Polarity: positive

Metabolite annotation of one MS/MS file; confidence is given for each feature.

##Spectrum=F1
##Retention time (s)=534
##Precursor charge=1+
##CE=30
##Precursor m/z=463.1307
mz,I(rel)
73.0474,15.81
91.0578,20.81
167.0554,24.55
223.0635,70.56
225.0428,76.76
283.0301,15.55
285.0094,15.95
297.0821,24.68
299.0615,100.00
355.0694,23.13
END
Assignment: The ion is C23H22F3N2O3S+. Confidence 0.92.
Fragment ions: 91.0578 = C4H11S+; 283.0301 = C15H9NO3S+•; 297.0821 = C17H15NO2S+•; 299.0615 = C16H13NO3S+•; 355.0694 = C19H10F3N2O2+

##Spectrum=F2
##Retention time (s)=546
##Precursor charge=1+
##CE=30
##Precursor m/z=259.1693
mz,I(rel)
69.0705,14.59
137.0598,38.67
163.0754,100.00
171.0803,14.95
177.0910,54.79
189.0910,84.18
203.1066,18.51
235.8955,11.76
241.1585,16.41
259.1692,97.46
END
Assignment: The ion is C17H23O2+. Confidence 1.00.
Fragment ions: 69.0705 = C5H9+; 137.0598 = C8H9O2+; 163.0754 = C10H11O2+ (loss of C7H12); 171.0803 = C12H11O+ (loss of C5H12O); 177.0910 = C11H13O2+ (loss of C6H10); 189.0910 = C12H13O2+ (loss of C5H10); 203.1066 = C13H15O2+ (loss of C4H8); 241.1585 = C17H21O+ (loss of H2O); 259.1692 = C17H23O2+ (precursor)

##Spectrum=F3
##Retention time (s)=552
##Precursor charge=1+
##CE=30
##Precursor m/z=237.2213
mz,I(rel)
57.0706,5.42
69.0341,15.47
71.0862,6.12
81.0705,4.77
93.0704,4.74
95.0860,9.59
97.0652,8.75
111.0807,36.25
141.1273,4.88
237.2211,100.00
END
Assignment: The ion is C16H29O+. Confidence 1.00.
Fragment ions: 57.0706 = C4H9+; 69.0341 = C4H5O+; 71.0862 = C5H11+; 81.0705 = C6H9+; 93.0704 = C7H9+; 95.0860 = C7H11+; 97.0652 = C6H9O+; 111.0807 = C7H11O+; 141.1273 = C9H17O+ (loss of C7H12); 237.2211 = C16H29O+ (precursor)

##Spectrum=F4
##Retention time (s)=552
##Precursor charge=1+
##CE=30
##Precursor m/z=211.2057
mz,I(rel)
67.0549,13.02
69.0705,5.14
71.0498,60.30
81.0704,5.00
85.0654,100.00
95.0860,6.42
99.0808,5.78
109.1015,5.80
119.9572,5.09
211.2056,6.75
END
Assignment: The ion is C14H27O+. Confidence 1.00.
Fragment ions: 67.0549 = C5H7+; 69.0705 = C5H9+; 71.0498 = C4H7O+; 81.0704 = C6H9+; 85.0654 = C5H9O+; 95.0860 = C7H11+; 99.0808 = C6H11O+; 109.1015 = C8H13+; 211.2056 = C14H27O+ (precursor)

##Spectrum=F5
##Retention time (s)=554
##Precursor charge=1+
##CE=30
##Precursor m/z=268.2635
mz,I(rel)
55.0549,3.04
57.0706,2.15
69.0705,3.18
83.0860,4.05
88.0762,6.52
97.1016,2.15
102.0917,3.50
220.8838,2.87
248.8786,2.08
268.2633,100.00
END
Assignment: The ion is C17H34NO+. Confidence 0.98.
Fragment ions: 55.0549 = C4H7+; 57.0706 = C4H9+; 69.0705 = C5H9+; 83.0860 = C6H11+; 88.0762 = C4H10NO+; 97.1016 = C7H13+; 102.0917 = C5H12NO+; 268.2633 = C17H34NO+ (precursor)

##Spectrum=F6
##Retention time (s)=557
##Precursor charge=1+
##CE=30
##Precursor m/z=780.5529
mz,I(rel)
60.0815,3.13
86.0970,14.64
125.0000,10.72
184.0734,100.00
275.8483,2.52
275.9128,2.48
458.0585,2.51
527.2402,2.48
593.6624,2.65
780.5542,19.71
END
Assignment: phosphatidylcholine; PC 36:5; C44H78NO8P; [M+H]+.
Fragment ions: 86.0970 = C5H12N+; 125.0000 = C2H6O4P+; 184.0734 = C5H15NO4P+; 780.5542 = C44H79NO8P+ (precursor)

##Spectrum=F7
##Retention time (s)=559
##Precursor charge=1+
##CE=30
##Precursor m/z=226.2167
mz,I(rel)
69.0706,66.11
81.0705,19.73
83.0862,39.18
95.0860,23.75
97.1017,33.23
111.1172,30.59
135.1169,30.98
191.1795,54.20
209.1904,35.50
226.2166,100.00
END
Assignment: The ion is C14H28NO+. Likely class: Fatty Acyls. Confidence 1.00.
Fragment ions: 69.0706 = C5H9+; 81.0705 = C6H9+; 83.0862 = C6H11+; 95.0860 = C7H11+; 97.1017 = C7H13+; 111.1172 = C8H15+; 191.1795 = C14H23+ (loss of H2O + NH3); 209.1904 = C14H25O+ (loss of NH3); 226.2166 = C14H28NO+ (precursor)

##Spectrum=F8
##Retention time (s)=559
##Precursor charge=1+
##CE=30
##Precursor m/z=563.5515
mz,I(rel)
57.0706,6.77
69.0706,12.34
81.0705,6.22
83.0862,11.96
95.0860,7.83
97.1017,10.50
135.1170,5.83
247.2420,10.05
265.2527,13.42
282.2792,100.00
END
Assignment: The ion is C36H71N2O2+. Likely class: Fatty Acyls. Confidence 1.00.
Fragment ions: 57.0706 = C4H9+; 69.0706 = C5H9+; 81.0705 = C6H9+; 83.0862 = C6H11+; 95.0860 = C7H11+; 97.1017 = C7H13+; 135.1170 = C10H15+; 247.2420 = C18H31+; 265.2527 = C18H33O+; 282.2792 = C18H36NO+
